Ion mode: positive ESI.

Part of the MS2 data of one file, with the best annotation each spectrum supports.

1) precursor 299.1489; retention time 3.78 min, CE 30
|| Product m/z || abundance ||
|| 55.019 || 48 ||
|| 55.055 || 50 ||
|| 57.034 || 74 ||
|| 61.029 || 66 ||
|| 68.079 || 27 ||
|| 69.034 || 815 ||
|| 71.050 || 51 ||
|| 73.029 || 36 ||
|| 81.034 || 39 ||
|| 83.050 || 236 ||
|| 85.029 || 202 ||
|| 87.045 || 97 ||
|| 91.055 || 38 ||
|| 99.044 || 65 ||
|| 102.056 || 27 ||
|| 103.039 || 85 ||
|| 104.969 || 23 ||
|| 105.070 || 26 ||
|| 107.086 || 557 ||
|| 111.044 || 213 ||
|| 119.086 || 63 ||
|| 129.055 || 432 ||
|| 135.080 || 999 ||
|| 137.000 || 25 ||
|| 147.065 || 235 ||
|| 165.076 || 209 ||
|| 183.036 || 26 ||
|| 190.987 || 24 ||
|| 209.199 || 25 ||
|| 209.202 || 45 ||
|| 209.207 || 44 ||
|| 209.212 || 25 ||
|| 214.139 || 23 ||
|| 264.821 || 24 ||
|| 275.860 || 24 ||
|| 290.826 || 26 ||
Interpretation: Main product ions: 135.080 C9H11O+, 107.086 C8H11+, 69.034 C4H5O+. Ion C15H23O6+, likely [M+H]+ of C15H22O6; structure open. (p = 0.98).
Structure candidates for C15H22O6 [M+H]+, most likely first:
- Cc1ccc(C2OCC(O)C(C(O)C(O)CO)O2)cc1C, p=0.14
- Cc1ccc(C2OC(CO)C(O)C(C(O)CO)O2)cc1C, p=0.11
- Cc1ccc(C2OCC(O)C(C(O)C(O)CO)O2)c(C)c1, p=0.05
- something else, p=0.70

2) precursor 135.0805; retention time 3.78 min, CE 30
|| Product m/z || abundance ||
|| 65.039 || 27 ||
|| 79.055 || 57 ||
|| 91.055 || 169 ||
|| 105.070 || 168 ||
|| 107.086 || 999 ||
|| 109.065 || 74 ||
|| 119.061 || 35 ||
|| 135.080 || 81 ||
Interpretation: Peaks explained: 109.065 C7H9O+, 107.086 C8H11+, 105.070 C8H9+, 91.055 C7H7+, 79.055 C6H7+. Ion formula C9H11O+; adduct and structure open. Likely class: Benzene and substituted derivatives. (p = 1.00)

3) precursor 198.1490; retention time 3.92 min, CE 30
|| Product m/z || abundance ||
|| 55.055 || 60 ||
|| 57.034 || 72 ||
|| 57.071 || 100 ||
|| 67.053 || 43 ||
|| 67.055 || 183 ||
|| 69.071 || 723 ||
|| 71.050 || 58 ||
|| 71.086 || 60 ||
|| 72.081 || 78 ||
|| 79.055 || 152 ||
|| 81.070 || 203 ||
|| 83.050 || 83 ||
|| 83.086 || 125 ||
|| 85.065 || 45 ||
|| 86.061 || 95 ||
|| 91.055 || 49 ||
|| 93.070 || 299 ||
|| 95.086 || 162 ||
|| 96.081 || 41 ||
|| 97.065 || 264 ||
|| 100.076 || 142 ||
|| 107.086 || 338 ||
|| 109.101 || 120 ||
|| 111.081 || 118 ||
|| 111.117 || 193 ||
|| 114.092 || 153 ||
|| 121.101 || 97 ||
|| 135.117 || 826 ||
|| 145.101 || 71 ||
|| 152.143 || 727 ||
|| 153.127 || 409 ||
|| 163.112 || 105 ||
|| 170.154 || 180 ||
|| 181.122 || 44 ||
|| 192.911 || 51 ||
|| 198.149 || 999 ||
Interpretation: Main product ions: 152.143 C10H18N+, 135.117 C10H15+, 69.071 C5H9+. Ion formula C11H20NO2+; adduct and structure open. (p = 1.00)

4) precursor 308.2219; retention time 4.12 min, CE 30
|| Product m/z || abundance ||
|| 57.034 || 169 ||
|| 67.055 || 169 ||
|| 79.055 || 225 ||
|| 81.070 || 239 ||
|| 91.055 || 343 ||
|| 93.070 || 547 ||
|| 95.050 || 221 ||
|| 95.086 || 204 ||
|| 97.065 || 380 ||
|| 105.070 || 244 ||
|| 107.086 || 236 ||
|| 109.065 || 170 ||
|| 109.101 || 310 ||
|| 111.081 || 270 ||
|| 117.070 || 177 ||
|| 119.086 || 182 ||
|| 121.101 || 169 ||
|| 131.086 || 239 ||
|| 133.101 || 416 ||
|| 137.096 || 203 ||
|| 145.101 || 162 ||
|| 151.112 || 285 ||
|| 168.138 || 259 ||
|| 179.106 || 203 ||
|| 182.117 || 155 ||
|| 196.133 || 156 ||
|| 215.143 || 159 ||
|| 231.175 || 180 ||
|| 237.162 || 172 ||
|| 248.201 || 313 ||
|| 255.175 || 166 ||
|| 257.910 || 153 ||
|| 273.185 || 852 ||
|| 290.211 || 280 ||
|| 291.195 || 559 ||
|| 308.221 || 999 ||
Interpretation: Main product ions: 273.185 C18H25O2+, 133.101 C10H13+, 97.065 C6H9O+, 93.070 C7H9+. Ion formula C18H30NO3+; adduct and structure open. (p = 0.99)

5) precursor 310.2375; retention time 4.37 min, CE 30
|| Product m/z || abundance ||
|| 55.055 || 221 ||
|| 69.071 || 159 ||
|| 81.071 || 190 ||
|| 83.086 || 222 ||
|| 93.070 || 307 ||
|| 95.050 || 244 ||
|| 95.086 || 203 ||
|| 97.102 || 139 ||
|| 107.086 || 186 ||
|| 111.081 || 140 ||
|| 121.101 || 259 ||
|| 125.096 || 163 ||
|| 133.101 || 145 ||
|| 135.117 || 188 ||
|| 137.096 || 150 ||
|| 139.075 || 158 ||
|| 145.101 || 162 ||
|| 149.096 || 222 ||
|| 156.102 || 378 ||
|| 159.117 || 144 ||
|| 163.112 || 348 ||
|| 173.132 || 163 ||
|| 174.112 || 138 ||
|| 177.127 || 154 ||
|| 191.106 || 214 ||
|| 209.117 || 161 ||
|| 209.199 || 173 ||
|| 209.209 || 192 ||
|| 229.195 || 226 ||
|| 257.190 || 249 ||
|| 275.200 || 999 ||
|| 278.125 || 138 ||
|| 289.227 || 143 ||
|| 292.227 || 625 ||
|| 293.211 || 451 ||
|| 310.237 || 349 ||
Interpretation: Fragment formulas: 275.200 C18H27O2+, 257.190 C18H25O+, 163.112 C11H15O+, 156.102 C8H14NO2+, 121.101 C9H13+, 93.070 C7H9+. Ion formula C18H32NO3+; adduct and structure open. (p = 1.00)
